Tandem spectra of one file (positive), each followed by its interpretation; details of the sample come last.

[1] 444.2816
70.0658 194 C4H8N+
84.0814 270 C5H10N+
86.0973 635 C5H12N+
89.0712 331 C3H9N2O+
102.0558 137 C4H8NO2+
110.0702 320 C5H8N3+
120.0800 301 C8H10N+
129.1030 251 C6H13N2O+
130.0861 161 C6H12NO2+
132.1022 354 C6H14NO2+
136.0768 641 C8H10NO+
141.0639 132
146.0598 142 C9H8NO+
155.0810 183 C7H11N2O2+
156.0769 203 C6H10N3O2+
157.0608 192 C6H9N2O3+
159.0902 318
166.0516 275 C8H8NO3+
166.0850 135
183.0757 459 C8H11N2O3+
184.0779 136
200.1028 999 C8H14N3O3+
200.1398 150 C9H18N3O2+
201.1173 133
202.0826 276 C7H12N3O4+
215.1366 325
243.1334 246 C11H19N2O4+
245.1830 168
-> Likely formula C20H37N5O6 ([M+H]+, ion C20H38N5O6+). Elutes at 191 s.

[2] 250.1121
93.0692 26
105.0702 31
107.0855 35
109.0515 28
121.1030 26
128.0303 37
128.0629 26
134.0458 334 C5H4N5+
149.9991 45
152.0556 34
159.1172 35
165.0216 145
167.0264 74
182.0488 999 C6H8N5S+ (loss of C5H8)
194.0521 46
250.1155 35
-> Likely formula C11H15N5S ([M+H]+, ion C11H16N5S+). Likely class: Imidazopyrimidines. Elutes at 278 s.
Structure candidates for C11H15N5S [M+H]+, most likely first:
- N-(3-methylbut-2-enyl)-2-methylsulfanyl-7H-purin-6-amine, CSc1nc(NCC=C(C)C)c2[nH]cnc2n1: 34%
- none of these: 66%

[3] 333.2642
79.0548 181 C6H7+
81.0709 781 C6H9+
83.0862 240 C6H11+
93.0717 433
95.0856 999 C7H11+
97.0673 211
105.0704 343 C8H9+
107.0860 696 C8H11+
109.1014 870 C8H13+
119.0828 194
121.1018 598 C9H13+
123.1165 386 C9H15+
131.0854 209
133.1007 409 C10H13+
135.1174 632 C10H15+
137.1343 224
139.1127 222
145.1019 222 C11H13+
147.1179 336 C11H15+
149.1329 298 C11H17+
159.1165 262 C12H15+
161.1321 356 C12H17+
173.1334 216 C13H17+
175.1476 178 C13H19+
243.2075 200
261.2215 545 C18H29O+ (loss of H8O4)
269.1903 158
279.2315 833 C18H31O2+ (loss of 3 H2O)
-> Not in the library, but it fragments like Muricholic acid (CC(CCC(=O)O)C1CCC2C3C(O)C(O)C4CC(O)CCC4(C)C3CCC12C) offset by -76.0313 = -C6H4. Formula C18H36O5, [M+H]+. The scaffold is a hypothesis. Elutes at 286 s.

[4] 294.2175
72.0809 71 C4H10N+
84.0460 58 C4H6NO+
84.0813 231 C5H10N+
103.0542 37
104.0554 33
107.0488 330 C7H7O+
110.0710 49 C5H8N3+
114.0659 45 C4H8N3O+
119.0493 59 C8H7O+
120.0804 280 C8H10N+
123.0437 96 C7H7O2+
129.1023 41 C6H13N2O+
130.0508 112
130.0832 45
131.0029 33
136.0770 148 C8H10NO+
147.0427 37
147.0741 34
147.1136 60 C6H15N2O2+
149.0578 78
150.0579 32
157.0664 30
157.0954 31
165.0544 99
182.0829 87
206.1171 999 C12H16NO2+ (loss of C4H12N2)
207.1175 36
277.1887 86
-> Ion formula probably C16H28N3O2+. Elutes at 37 s.

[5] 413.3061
95.0859 999 C7H11+
105.0703 340 C8H9+
131.0856 266 C10H11+
133.1015 399 C10H13+
135.1169 379 C10H15+
141.0911 496 C8H13O2+
143.0860 265 C11H11+
145.1010 425 C11H13+
147.1163 611 C11H15+
157.1020 480 C12H13+
159.1171 705 C12H15+
161.1325 478 C12H17+
171.1165 379 C13H15+
173.1324 376 C13H17+
185.1333 342 C14H17+
197.1323 390 C15H17+
211.1487 549 C16H19+
213.1635 296 C16H21+
239.1799 274 C18H23+
252.1881 377
253.1948 988 C19H25+
255.1740 277
255.2108 387 C19H27+
270.1971 456
271.2061 391
395.2950 809 C27H39O2+ (loss of H2O)
411.2365 271
413.3046 372 precursor
-> Level 3: related to the [M+H-2H2O]+ ion of a known compound, COC(=O)C(C)=CCCC(C)C1CCC2C3C(O)CC4CC(O)CCC4(C)C3CC(O)C12C, with -CH2 (-14.0157 Da). That gives C27H41O3+. Treat the relationship as a lead only. Elutes at 277 s.

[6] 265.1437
91.0535 198 C7H7+
97.0273 136 C5H5O2+
105.0702 227 C8H9+
107.0857 129 C8H11+
117.0694 128 C9H9+
119.0871 168 C9H11+
123.0803 432 C8H11O+
125.0957 122 C8H13O+
133.0652 239 C9H9O+
135.0439 107 C8H7O2+
137.0599 151 C8H9O2+
141.0914 254 C8H13O2+
145.0654 191 C10H9O+
145.1009 324 C11H13+
147.0805 209 C10H11O+
149.0588 170 C9H9O2+
151.0745 209 C9H11O2+
159.0783 160
159.1176 141 C12H15+
161.1302 108
165.0919 137 C10H13O2+
167.1069 999 C10H15O2+ (loss of C5H6O2)
173.0611 130
175.1111 136 C12H15O+ (loss of C3H6O3)
183.1171 110 C14H15+ (loss of CH6O4)
201.1282 202 C14H17O+ (loss of CH2O2 + H2O)
203.1415 224 C14H19O+ (loss of CH2O3)
219.1372 143 C14H19O2+ (loss of CH2O2)
-> The ion is C15H21O4+. Elutes at 230 s.

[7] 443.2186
70.0661 23
72.0810 17
79.0556 18
81.0686 15
84.0815 17
117.0346 52 C8H5O+
120.0823 18
134.0358 17
136.0748 17
137.0594 40
145.0283 349 C9H5O2+
146.0296 39
149.0613 30 C9H9O2+
150.0612 16
159.0878 21
163.0829 16
177.0547 999 C10H9O3+
178.0586 102
179.0701 20 C10H11O3+
181.0961 31
250.1437 119 C14H20NO3+
251.1440 29 C18H19O+
267.1710 216 C14H23N2O3+
268.1727 48
351.2238 15
383.1696 18
440.2668 15
441.2470 41
-> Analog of Diferuloyl putrescine (COc1cc(C=CC(=O)NCCCCNC(=O)C=Cc2ccc(O)c(OC)c2)ccc1O); mass difference +2.0157, +H2. Ion C24H31N2O6+, neutral C24H30N2O6. Treat the relationship as a lead only. Elutes at 244 s.

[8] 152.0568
77.0383 60
80.0484 65
82.0387 67 C3H4N3+ (loss of C2H2N2O)
84.0820 50
92.0502 49
93.0099 60 C4HN2O+ (loss of CH5N3)
108.0427 49
110.0346 400 C4H4N3O+ (loss of CH2N2)
128.0466 85
135.0298 999 C5H3N4O+ (loss of NH3)
136.0390 148
152.0576 195 precursor
-> The ion is C5H6N5O+. Elutes at 27 s.

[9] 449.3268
97.1015 181 C7H13+
129.0693 198 C10H9+
133.1006 134 C10H13+
143.0850 145 C11H11+
145.1004 140 C11H13+
159.1167 269 C12H15+
169.1016 217 C13H13+
171.1178 176 C13H15+
185.1334 167 C14H17+
197.1321 185 C15H17+
209.1324 221 C16H17+
211.1474 999 C16H19+
212.1517 224
239.1786 183 C18H23+
251.1779 150
252.1873 363
253.1950 893
254.1989 228
255.1754 142
269.1886 268
270.1979 774
271.2043 669 C19H27O+
377.2852 217 C27H37O+ (loss of H8O4)
395.2947 884 C27H39O2+ (loss of 3 H2O)
396.2964 355
413.3048 718 C27H41O3+ (loss of 2 H2O)
414.3088 178
447.2713 258
-> The ion is C27H45O5+. Likely class: Steroids and steroid derivatives. Elutes at 276 s.
Structure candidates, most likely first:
- CC(CCCC(C)C1C(O)CC2C3C(O)CC4CC(O)CCC4(C)C3CC(O)C21C)C(=O)O as [M+H-H2O]+: 15%
- 7beta,12alpha-Dihydroxy-3-oxo-5beta-cholestan-26-oic acid, CC(CCCC(C)C1CCC2C3C(O)CC4CC(=O)CCC4(C)C3CC(O)C12C)C(=O)O as [M+H]+: 7%
- none of these: 78%

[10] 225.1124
77.0396 43 C6H5+
81.0717 49
91.0546 565 C7H7+
92.0575 68
93.0708 85 C7H9+
95.0495 80 C6H7O+
97.0652 63 C6H9O+
105.0696 213 C8H9+
107.0856 43 C8H11+
109.0642 64 C7H9O+
109.1013 102 C8H13+
110.0685 56
117.0690 87 C9H9+
119.0859 999 C9H11+
120.0822 42
123.0799 108 C8H11O+
125.0602 51 C7H9O2+
131.0842 62
133.1004 164 C10H13+ (loss of C2H4O4)
135.0644 46 C5H11O4+ (loss of C7H6)
135.0813 42 C9H11O+ (loss of C3H6O3)
137.0961 454 C9H13O+ (loss of C3H4O3)
138.0982 72
144.0437 46
145.0472 181
162.0553 175
163.0584 423
179.1057 49 C11H15O2+ (loss of CH2O2)
-> The ion is C12H17O4+. Elutes at 194 s.

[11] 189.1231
84.0815 115 C5H10N+
86.0965 999 C5H12N+
117.0675 49 C4H9N2O2+ (loss of C4H8O)
118.0650 61 C8H8N+ (loss of H9NO3)
132.1018 148 C6H14NO2+ (loss of C2H3NO)
-> Likely formula C8H16N2O3 ([M+H]+, ion C8H17N2O3+). Likely class: Carboxylic acids and derivatives. Elutes at 48 s.
Structure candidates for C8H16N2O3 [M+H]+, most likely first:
- Gly-Leu, CC(C)CC(NC(=O)CN)C(=O)O: 30%
- Gly-Ile, CCC(C)C(NC(=O)CN)C(=O)O: 11%
- none of these: 59%

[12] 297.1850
95.0844 134 C7H11+
105.0670 121
117.0681 78
119.0857 106 C9H11+
121.1017 118 C9H13+
131.0844 153 C10H11+
133.1004 122 C10H13+
145.1022 92 C11H13+
155.0875 84
159.1191 83
167.0862 229 C13H11+
173.1320 100 C13H17+
178.0867 70
179.0865 171 C14H11+
180.0915 75
181.1029 197 C14H13+
183.1168 94 C14H15+
194.1099 135
197.1327 107 C15H17+
199.1456 133
208.1237 127
209.1318 999 C16H17+ (loss of C4H8O2)
210.1361 242
211.1415 83
237.1131 79
251.1795 449 C19H23+ (loss of CH2O2)
277.2192 76
297.1847 70 precursor
-> The ion is C20H25O2+. Elutes at 271 s.

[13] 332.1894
79.0547 124 C6H7+
81.0703 210 C6H9+
93.0704 278 C7H9+
95.0863 341 C7H11+
107.0498 169 C7H7O+
107.0843 190 C8H11+
109.1006 155 C8H13+
117.0695 125 C9H9+
119.0859 196 C9H11+
121.0649 240 C8H9O+
123.0803 134 C8H11O+
131.0844 270 C10H11+
133.1011 124 C10H13+
135.0803 394 C9H11O+
145.1006 134 C11H13+
147.1178 219 C11H15+
149.1324 493 C11H17+
157.1007 123 C12H13+
159.1172 374 C12H15+
173.1325 999 C13H17+
177.1276 180 C12H17O+
183.1155 263 C14H15+
191.1428 429 C13H19O+
201.1269 509 C14H17O+
209.1528 262 C13H21O2+
219.1372 743 C14H19O2+
237.1497 284 C14H21O3+ (loss of C2H9NOS)
255.1589 124 C14H23O4+ (loss of C2H7NS)
-> The ion is C16H30NO4S+. Elutes at 253 s.

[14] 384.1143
70.0633 36
84.0440 86
86.0982 64
128.0803 61
129.0667 55
136.0620 158
140.0683 87
152.9933 39
162.0769 210
188.0563 95
192.0528 184 C7H6N5O2+
195.0741 44
206.0668 158
214.1196 54
234.0625 206
243.1311 45
252.0722 999
253.0718 77
-> [M+H]+ of S-N6-succinyladenosine (C14H17N5O8); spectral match. O=C(O)CC(Nc1ncnc2c1ncn2C1OC(CO)C(O)C1O)C(=O)O. Belongs to Nucleosides, nucleotides, and analogues > Purine nucleosides. Elutes at 75 s.

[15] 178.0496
68.9994 72
91.0500 47
95.0490 55 C6H7O+ (loss of C3HNO2)
104.0500 71 C7H6N+ (loss of C2H2O3)
105.0350 45 C7H5O+ (loss of C2H3NO2)
107.0704 43
110.0611 89
115.0560 55
128.0488 582
129.0521 82
130.0650 113
132.0448 999 C8H6NO+ (loss of CH2O2)
133.0463 48
136.0390 107
140.0378 43
145.0507 50
146.0593 410
154.0338 45
160.0387 210 C9H6NO2+ (loss of H2O)
178.0499 754 precursor
-> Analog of (2-oxo-2,3-dihydro-1H-indol-3-yl)acetic acid (O=C(O)CC1C(=O)Nc2ccccc21); mass difference -14.0157, -CH2. That gives C9H7NO3 ([M+H]+). The scaffold is a hypothesis. Elutes at 170 s.

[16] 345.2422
93.0707 205 C7H9+
95.0864 140 C7H11+
105.0704 230 C8H9+
107.0862 297 C8H11+
109.1007 162 C8H13+
119.0853 293 C9H11+
121.1010 488 C9H13+
131.0858 301 C10H11+
133.1015 449 C10H13+
135.1163 147 C10H15+
143.0853 283 C11H11+
145.1010 431 C11H13+
147.1164 609 C11H15+
157.1010 294 C12H13+
159.1164 999 C12H15+
161.1325 457 C12H17+
171.1167 344 C13H15+
173.1318 266 C13H17+
185.1321 320 C14H17+
197.1329 137 C15H17+
199.1488 254 C15H19+
211.1475 168 C16H19+
239.1783 159 C18H23+
253.1955 962 C19H25+ (loss of C3H8O3)
254.2006 359
271.2066 143 C19H27O+ (loss of C3H6O2)
281.2251 241 C21H29+ (loss of CH2O2 + H2O)
327.2324 536 C22H31O2+ (loss of H2O)
-> The ion is C22H33O3+. Elutes at 272 s.
Structure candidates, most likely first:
- Dinorhyocholic acid, CC(C(=O)O)C1CCC2C3C(O)C(O)C4CC(O)CCC4(C)C3CCC12C as [M+H-2H2O]+: 17%
- CC1C(=O)OC2CC3C4CCC5CC6OC6CC5(C)C4CCC3(C)C21 as [M+H]+: 9%
- CC1C(=O)OC2CC3C4CCC5CC(O)C(O)CC5(C)C4CCC3(C)C21 as [M+H-H2O]+: 7%
- CC(C(=O)O)C1CCC2C3CC(=O)C45CC4CCC5(C)C3CCC12C as [M+H]+: 4%
- CC1C(=O)OC2CC3C4CCC5CC(=O)CCC5(C)C4CCC3(C)C21 as [M+H]+: 4%
- none of these: 59%

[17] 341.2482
91.0546 197 C7H7+
95.0865 274 C7H11+
105.0695 999 C8H9+
107.0865 608 C8H11+
109.1013 245 C8H13+
119.0852 584 C9H11+
121.1011 443 C9H13+
131.0858 549 C10H11+
133.1015 515 C10H13+
135.1178 317 C10H15+
143.0852 258 C11H11+
145.1014 845 C11H13+
147.1167 572 C11H15+
157.1014 578 C12H13+
159.1175 671 C12H15+
161.1321 426 C12H17+
171.1169 431 C13H15+
173.1328 638 C13H17+
185.1341 382 C14H17+
187.1481 363 C14H19+
197.1326 247 C15H17+
199.1478 471 C15H19+
201.1631 388 C15H21+
213.1640 755 C16H21+
231.1384 213 C15H19O2+
233.1548 234 C15H21O2+
281.2268 498 C21H29+ (loss of C2H4O2)
341.2479 976 precursor
-> The ion is C23H33O2+. Likely class: Steroids and steroid derivatives. Elutes at 268 s.

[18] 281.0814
115.0535 98 C9H7+
134.0469 150
144.0567 420
165.0695 122 C13H9+
179.0844 89 C14H11+
181.0407 172
181.0636 224 C13H9O+
182.0484 354
189.0720 129
190.0768 245
191.0845 653 C15H11+ (loss of C2H2O4)
194.0739 101
195.0765 115
201.0716 197 C16H9+ (loss of CH4O4)
207.0799 211 C15H11O+ (loss of C2H2O3)
208.0863 109
209.0966 185 C15H13O+ (loss of C2O3)
218.0719 434
219.0810 999 C16H11O+ (loss of CH2O3)
220.0822 122
221.0583 115 C15H9O2+ (loss of C2H4O2)
229.0740 269
234.0783 463
235.0753 364 C16H11O2+ (loss of CH2O2)
236.0826 109
237.0907 227 C16H13O2+ (loss of CO2)
262.0754 117
263.0704 607 C17H11O3+ (loss of H2O)
-> Likely formula C17H12O4 ([M+H]+, ion C17H13O4+). Likely class: Naphthalenes. Elutes at 218 s.

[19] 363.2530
93.0704 204 C7H9+
121.1009 515 C9H13+
131.0851 221 C10H11+
133.1013 281 C10H13+
135.1163 303 C10H15+
143.0846 324 C11H11+
145.1007 392 C11H13+
147.1177 503 C11H15+
157.1013 232 C12H13+
159.1166 777 C12H15+
161.1325 455 C12H17+
169.1011 231 C13H13+
171.1169 202 C13H15+
173.1320 291 C13H17+
185.1317 456 C14H17+
197.1334 472 C15H17+
211.1495 250
213.1627 208 C16H21+
225.1649 206
243.1374 251
251.1792 999 C19H23+
253.1956 822 C19H25+
254.2018 202
271.2038 251 C19H27O+ (loss of C3H8O3)
279.2126 204 C21H27+ (loss of CH8O4)
281.2281 314 C21H29+ (loss of CH6O4)
299.2375 303 C21H31O+ (loss of CH2O2 + H2O)
327.2295 554 C22H31O2+ (loss of 2 H2O)
-> The ion is C22H35O4+. Likely class: Steroids and steroid derivatives. Elutes at 273 s.

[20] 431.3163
95.0860 455 C7H11+
105.0701 250 C8H9+
107.0854 254 C8H11+
119.0855 233 C9H11+
123.0804 232 C8H11O+
133.1019 474 C10H13+
145.1007 263 C11H13+
147.1170 445 C11H15+
157.1022 330 C12H13+
159.1168 586 C12H15+
161.1321 402 C12H17+
170.0993 375
171.1157 280 C13H15+
185.1340 394 C14H17+
199.1491 326 C15H19+
211.1481 559 C16H19+
216.1051 916
239.1787 232 C18H23+
242.1203 312
252.1878 454
253.1950 999 C19H25+
255.2110 329 C19H27+
270.1983 431
271.2041 557 C19H27O+
300.1243 325
395.2960 952 C27H39O2+ (loss of 2 H2O)
396.3007 257
413.3045 458 C27H41O3+ (loss of H2O)
-> The ion is C27H43O4+. Likely class: Steroids and steroid derivatives. Elutes at 275 s.

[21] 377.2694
81.0702 89 C6H9+
95.0859 105 C7H11+
107.0859 150 C8H11+
109.1020 99 C8H13+
119.0853 222 C9H11+
121.1011 154 C9H13+
131.0846 142 C10H11+
133.1023 121 C10H13+
135.1161 186 C10H15+
145.1012 166 C11H13+
147.1153 188
159.1166 267 C12H15+
161.1323 255 C12H17+
171.1171 221 C13H15+
173.1322 229 C13H17+
175.1480 94 C13H19+
185.1327 116 C14H17+
187.1488 92 C14H19+
199.1477 204 C15H19+
201.1606 82
213.1255 103
213.1633 175 C16H21+
281.2262 196 C21H29+ (loss of C2H8O4)
305.2253 115 C23H29+ (loss of H8O4)
323.2383 185 C23H31O+ (loss of 3 H2O)
341.2488 999 C23H33O2+ (loss of 2 H2O)
342.2494 238
359.2574 150 C23H35O3+ (loss of H2O)
-> The ion is C23H37O4+. Likely class: Steroids and steroid derivatives. Elutes at 267 s.

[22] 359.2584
81.0699 185 C6H9+
93.0699 178 C7H9+
95.0855 158 C7H11+
105.0710 332 C8H9+
107.0854 347 C8H11+
119.0857 268 C9H11+
121.1018 460 C9H13+
131.0849 377 C10H11+
133.1015 337 C10H13+
135.1158 273 C10H15+
145.1011 434 C11H13+
147.1164 432 C11H15+
157.1018 245 C12H13+
159.1173 843 C12H15+
161.1333 216 C12H17+
171.1163 435 C13H15+
173.1315 369 C13H17+
175.1468 158 C13H19+
185.1324 372 C14H17+
187.1468 156 C14H19+
197.1317 152 C15H17+
199.1495 412 C15H19+
213.1645 365 C16H21+
233.1551 184 C15H21O2+
281.2243 277 C21H29+ (loss of C2H6O3)
323.2372 219 C23H31O+ (loss of 2 H2O)
341.2477 999 C23H33O2+ (loss of H2O)
342.2515 318
-> The ion is C23H35O3+. Likely class: Steroids and steroid derivatives. May be an in-source fragment of scan 21. Elutes at 267 s.

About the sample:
Sample origin: Mus musculus
Acquired on: maXis
Preparation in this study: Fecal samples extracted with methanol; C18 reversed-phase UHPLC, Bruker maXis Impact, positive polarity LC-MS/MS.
Extract: methanol
Material: feces
Method: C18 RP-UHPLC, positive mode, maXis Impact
Dataset: SEED Mouse Fecal
